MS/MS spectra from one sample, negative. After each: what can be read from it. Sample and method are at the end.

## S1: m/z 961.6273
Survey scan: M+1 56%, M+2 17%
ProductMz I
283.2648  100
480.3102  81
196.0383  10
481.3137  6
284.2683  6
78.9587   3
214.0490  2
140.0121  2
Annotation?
The ion is C46H95N2O14P2-. Likely class: Glycerophospholipids. tR 384 s. Collision energy 28.
Peak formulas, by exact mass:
196.0383 C5H11NO5P-
283.2648 C18H35O2-
480.3102 C23H47NO7P-

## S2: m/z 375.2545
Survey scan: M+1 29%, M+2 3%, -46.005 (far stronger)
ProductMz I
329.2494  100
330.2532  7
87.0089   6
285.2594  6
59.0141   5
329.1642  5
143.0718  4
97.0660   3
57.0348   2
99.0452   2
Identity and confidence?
The ion is C23H35O4-. Likely class: Fatty Acyls. tR 385 s. Collision energy 28.
Peak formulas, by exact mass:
59.0141 C2H3O2-
87.0089 C3H3O3-
143.0718 C7H11O3-
285.2594 C21H33- loss of C2H2O4
329.2494 C22H33O2- loss of CH2O2

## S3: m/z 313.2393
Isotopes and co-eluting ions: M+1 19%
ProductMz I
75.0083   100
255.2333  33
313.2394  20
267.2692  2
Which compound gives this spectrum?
The ion is C18H33O4-. tR 386 s. Collision energy 28.
Peak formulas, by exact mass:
75.0083 C2H3O3-
255.2333 C16H31O2- loss of C2H2O2
313.2394 precursor

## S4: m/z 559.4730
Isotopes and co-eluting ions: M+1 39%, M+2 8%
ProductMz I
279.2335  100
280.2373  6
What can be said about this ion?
The ion is C36H63O4-. This ion alone may not settle the call. tR 388 s. Collision energy 28.
Peak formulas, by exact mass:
279.2335 C18H31O2-

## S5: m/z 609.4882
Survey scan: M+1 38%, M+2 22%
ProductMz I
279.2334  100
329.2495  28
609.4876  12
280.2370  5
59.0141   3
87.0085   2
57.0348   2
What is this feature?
The ion is C40H65O4-. Likely class: Fatty Acyls. tR 389 s. Collision energy 28.
Peak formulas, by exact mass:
279.2334 C18H31O2-
329.2495 C22H33O2-
609.4876 precursor

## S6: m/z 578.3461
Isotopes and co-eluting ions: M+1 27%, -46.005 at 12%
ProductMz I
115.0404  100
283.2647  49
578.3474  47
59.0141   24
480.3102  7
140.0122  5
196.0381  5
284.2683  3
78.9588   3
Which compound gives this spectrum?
The ion is C28H53NO9P-. Likely class: Glycerophospholipids. tR 389 s. Collision energy 28.
Peak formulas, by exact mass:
59.0141 C2H3O2-
115.0404 C5H7O3-
140.0122 C2H7NO4P-
196.0381 C5H11NO5P-
283.2647 C18H35O2-
480.3102 C23H47NO7P- loss of C5H6O2
578.3474 precursor

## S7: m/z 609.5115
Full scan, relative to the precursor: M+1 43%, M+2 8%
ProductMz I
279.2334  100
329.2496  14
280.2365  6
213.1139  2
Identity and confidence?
Level 4: C37H69O6-. tR 389 s. Collision energy 28.
Peak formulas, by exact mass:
279.2334 C18H31O2-
329.2496 C22H33O2-

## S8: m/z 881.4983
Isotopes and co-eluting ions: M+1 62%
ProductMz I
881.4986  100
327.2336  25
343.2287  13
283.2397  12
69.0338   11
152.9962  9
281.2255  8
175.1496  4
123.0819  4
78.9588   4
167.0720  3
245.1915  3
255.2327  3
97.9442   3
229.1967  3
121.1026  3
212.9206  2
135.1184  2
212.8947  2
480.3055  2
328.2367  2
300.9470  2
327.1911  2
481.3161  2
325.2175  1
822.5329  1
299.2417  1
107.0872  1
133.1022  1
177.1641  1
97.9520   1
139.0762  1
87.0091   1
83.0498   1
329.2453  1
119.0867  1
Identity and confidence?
Ion formula probably C50H74O11P-. tR 390 s. Collision energy 28.
Peak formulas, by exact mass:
69.0338 C4H5O-
78.9588 O3P-
83.0498 C5H7O-
87.0091 C3H3O3-
107.0872 C8H11-
119.0867 C9H11-
121.1026 C9H13-
123.0819 C8H11O-
133.1022 C10H13-
135.1184 C10H15-
139.0762 C8H11O2-
152.9962 C3H6O5P-
167.0720 C9H11O3-
175.1496 C13H19-
229.1967 C17H25-
245.1915 C17H25O-
255.2327 C16H31O2-
281.2255 C14H34O3P-
325.2175 C22H29O2-
327.2336 C22H31O2-
343.2287 C22H31O3-
481.3161 C27H45O7-
881.4986 precursor

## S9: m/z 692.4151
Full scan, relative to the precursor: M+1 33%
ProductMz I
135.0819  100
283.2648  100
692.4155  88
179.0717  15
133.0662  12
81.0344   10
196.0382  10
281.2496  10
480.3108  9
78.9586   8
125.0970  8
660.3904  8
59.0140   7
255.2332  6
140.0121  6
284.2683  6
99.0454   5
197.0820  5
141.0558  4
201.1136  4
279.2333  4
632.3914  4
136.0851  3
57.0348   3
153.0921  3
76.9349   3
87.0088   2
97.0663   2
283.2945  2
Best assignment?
Ion C34H63NO11P-; neutral C34H64NO11P, RDBE 4; structure open. tR 390 s. Collision energy 28.
Peak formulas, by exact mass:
59.0140 C2H3O2-
78.9586 O3P-
81.0344 C5H5O-
99.0454 C5H7O2-
125.0970 C8H13O-
133.0662 C9H9O-
135.0819 C9H11O-
140.0121 C2H7NO4P-
141.0558 C7H9O3-
179.0717 C10H11O3-
196.0382 C5H11NO5P-
197.0820 C10H13O4-
201.1136 C10H17O4-
255.2332 C16H31O2-
279.2333 C18H31O2-
281.2496 C18H33O2-
283.2648 C18H35O2-
480.3108 C23H47NO7P-
660.3904 C33H59NO10P- loss of CH4O
692.4155 precursor

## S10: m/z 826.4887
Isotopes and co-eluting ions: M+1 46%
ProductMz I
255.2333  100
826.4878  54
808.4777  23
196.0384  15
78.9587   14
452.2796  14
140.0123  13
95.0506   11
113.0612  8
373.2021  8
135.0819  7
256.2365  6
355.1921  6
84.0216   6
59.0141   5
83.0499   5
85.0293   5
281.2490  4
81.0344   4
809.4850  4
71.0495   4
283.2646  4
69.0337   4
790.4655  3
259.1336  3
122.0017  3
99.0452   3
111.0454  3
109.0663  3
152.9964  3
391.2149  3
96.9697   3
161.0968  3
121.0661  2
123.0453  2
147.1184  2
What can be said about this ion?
Level 3: C43H74NO12P | [M-H]- | PE 38:6;O4 or isomer. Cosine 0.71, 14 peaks. tR 392 s. Collision energy 28.
Peak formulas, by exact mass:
78.9587 O3P-
83.0499 C5H7O-
111.0454 C6H7O2-
121.0661 C8H9O-
122.0017 C2H5NO3P-
140.0123 C2H7NO4P-
196.0384 C5H11NO5P-
255.2333 C16H31O2-
283.2646 C18H35O2-
373.2021 C22H29O5-
808.4777 C43H71NO11P- loss of H2O
826.4878 precursor

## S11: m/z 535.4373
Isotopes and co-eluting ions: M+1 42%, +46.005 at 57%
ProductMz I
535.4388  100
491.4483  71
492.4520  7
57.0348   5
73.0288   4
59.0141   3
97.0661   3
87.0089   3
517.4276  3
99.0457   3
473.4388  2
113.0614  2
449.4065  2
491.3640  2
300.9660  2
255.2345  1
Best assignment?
The ion is C33H59O5-. Likely class: Fatty Acyls. tR 393 s. Collision energy 28.
Peak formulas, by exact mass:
57.0348 C3H5O-
59.0141 C2H3O2-
73.0288 C3H5O2-
491.4483 C32H59O3- loss of CO2
535.4388 precursor

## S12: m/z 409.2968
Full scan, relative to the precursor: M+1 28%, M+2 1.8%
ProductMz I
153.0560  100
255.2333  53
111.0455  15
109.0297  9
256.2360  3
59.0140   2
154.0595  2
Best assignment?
The ion is C24H41O5-. Likely class: Fatty Acyls. tR 394 s. Collision energy 28.
Peak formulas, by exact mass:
109.0297 C6H5O2-
111.0455 C6H7O2-
153.0560 C8H9O3-
255.2333 C16H31O2-

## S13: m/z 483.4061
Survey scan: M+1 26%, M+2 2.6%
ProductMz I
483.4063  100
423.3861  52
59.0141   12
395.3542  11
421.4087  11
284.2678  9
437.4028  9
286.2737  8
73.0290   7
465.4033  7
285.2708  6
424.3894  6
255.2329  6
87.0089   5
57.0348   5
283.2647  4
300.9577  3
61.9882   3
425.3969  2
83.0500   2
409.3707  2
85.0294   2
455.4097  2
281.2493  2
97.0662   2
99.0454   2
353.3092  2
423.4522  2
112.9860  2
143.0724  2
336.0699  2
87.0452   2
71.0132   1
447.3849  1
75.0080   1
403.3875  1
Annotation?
The ion is C29H55O5-. tR 394 s. Collision energy 28.
Peak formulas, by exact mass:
57.0348 C3H5O-
59.0141 C2H3O2-
73.0290 C3H5O2-
83.0500 C5H7O-
87.0089 C3H3O3-
255.2329 C16H31O2-
283.2647 C18H35O2-
395.3542 C25H47O3- loss of C4H8O2
409.3707 C26H49O3- loss of C3H6O2
423.3861 C27H51O3- loss of C2H4O2
483.4063 precursor

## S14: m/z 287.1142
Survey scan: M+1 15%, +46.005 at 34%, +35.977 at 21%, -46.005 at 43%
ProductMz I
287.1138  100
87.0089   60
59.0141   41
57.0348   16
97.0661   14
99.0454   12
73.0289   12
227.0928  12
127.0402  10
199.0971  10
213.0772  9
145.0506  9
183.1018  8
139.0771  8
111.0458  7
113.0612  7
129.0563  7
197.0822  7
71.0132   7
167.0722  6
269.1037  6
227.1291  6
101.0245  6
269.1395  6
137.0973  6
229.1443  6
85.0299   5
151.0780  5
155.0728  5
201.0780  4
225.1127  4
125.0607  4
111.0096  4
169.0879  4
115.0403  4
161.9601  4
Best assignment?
Ion formula probably C13H19O7-. tR 394 s. Collision energy 28.
Peak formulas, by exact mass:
57.0348 C3H5O-
59.0141 C2H3O2-
71.0132 C3H3O2-
73.0289 C3H5O2-
85.0299 C4H5O2-
87.0089 C3H3O3-
97.0661 C6H9O-
99.0454 C5H7O2-
101.0245 C4H5O3-
111.0096 C5H3O3-
111.0458 C6H7O2-
113.0612 C6H9O2-
115.0403 C5H7O3-
125.0607 C7H9O2-
127.0402 C6H7O3-
129.0563 C6H9O3-
137.0973 C9H13O-
139.0771 C8H11O2-
145.0506 C6H9O4-
167.0722 C9H11O3-
169.0879 C9H13O3-
197.0822 C10H13O4- loss of C3H6O3
199.0971 C10H15O4- loss of C3H4O3
201.0780 C9H13O5- loss of C4H6O2
213.0772 C10H13O5- loss of C3H6O2
225.1127 C12H17O4- loss of CH2O3
227.0928 C11H15O5- loss of C2H4O2
269.1037 C13H17O6- loss of H2O
287.1138 precursor

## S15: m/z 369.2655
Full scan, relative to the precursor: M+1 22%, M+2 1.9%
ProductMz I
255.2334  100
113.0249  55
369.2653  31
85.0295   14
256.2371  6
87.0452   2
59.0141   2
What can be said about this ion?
The ion is C21H37O5-. Likely class: Fatty Acyls. tR 395 s. Collision energy 28.
Peak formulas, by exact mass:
85.0295 C4H5O2-
113.0249 C5H5O3-
255.2334 C16H31O2-
369.2653 precursor

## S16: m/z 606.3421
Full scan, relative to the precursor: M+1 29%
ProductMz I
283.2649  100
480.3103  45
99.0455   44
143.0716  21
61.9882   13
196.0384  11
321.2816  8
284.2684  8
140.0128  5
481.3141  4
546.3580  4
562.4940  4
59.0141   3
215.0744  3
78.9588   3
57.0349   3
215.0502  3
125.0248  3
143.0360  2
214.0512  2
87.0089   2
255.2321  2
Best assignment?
The ion is C29H53NO10P-. Likely class: Glycerophospholipids. tR 395 s. Collision energy 28.
Peak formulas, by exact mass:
99.0455 C5H7O2-
140.0128 C2H7NO4P-
143.0716 C7H11O3-
196.0384 C5H11NO5P-
283.2649 C18H35O2-
321.2816 C21H37O2-
480.3103 C23H47NO7P-

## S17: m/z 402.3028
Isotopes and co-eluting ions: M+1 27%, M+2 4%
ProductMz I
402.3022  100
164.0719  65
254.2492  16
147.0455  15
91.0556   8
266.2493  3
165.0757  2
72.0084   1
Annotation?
The ion is C25H40NO3-. Likely class: Carboxylic acids and derivatives. tR 397 s. Collision energy 28.
Peak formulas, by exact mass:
91.0556 C7H7-
147.0455 C9H7O2-
164.0719 C9H10NO2-
254.2492 C16H32NO-
266.2493 C17H32NO-
402.3022 precursor

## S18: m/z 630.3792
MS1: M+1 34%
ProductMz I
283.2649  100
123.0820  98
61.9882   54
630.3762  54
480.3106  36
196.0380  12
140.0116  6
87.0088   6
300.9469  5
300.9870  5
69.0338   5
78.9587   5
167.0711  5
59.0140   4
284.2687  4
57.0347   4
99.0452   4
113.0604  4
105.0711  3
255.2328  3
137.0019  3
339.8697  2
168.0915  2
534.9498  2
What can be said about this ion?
Level 4: C32H57NO9P-. tR 398 s. Collision energy 28.
Peak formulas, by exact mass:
59.0140 C2H3O2-
69.0338 C4H5O-
78.9587 O3P-
87.0088 C3H3O3-
123.0820 C8H11O-
140.0116 C2H7NO4P-
167.0711 C9H11O3-
196.0380 C5H11NO5P-
283.2649 C18H35O2-
480.3106 C23H47NO7P-
630.3762 precursor

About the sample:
Sample origin: Mus musculus
Instrument: Thermo Q Exactive HF hybrid Orbitrap
Medium: standard chow diet
Material: liver
Data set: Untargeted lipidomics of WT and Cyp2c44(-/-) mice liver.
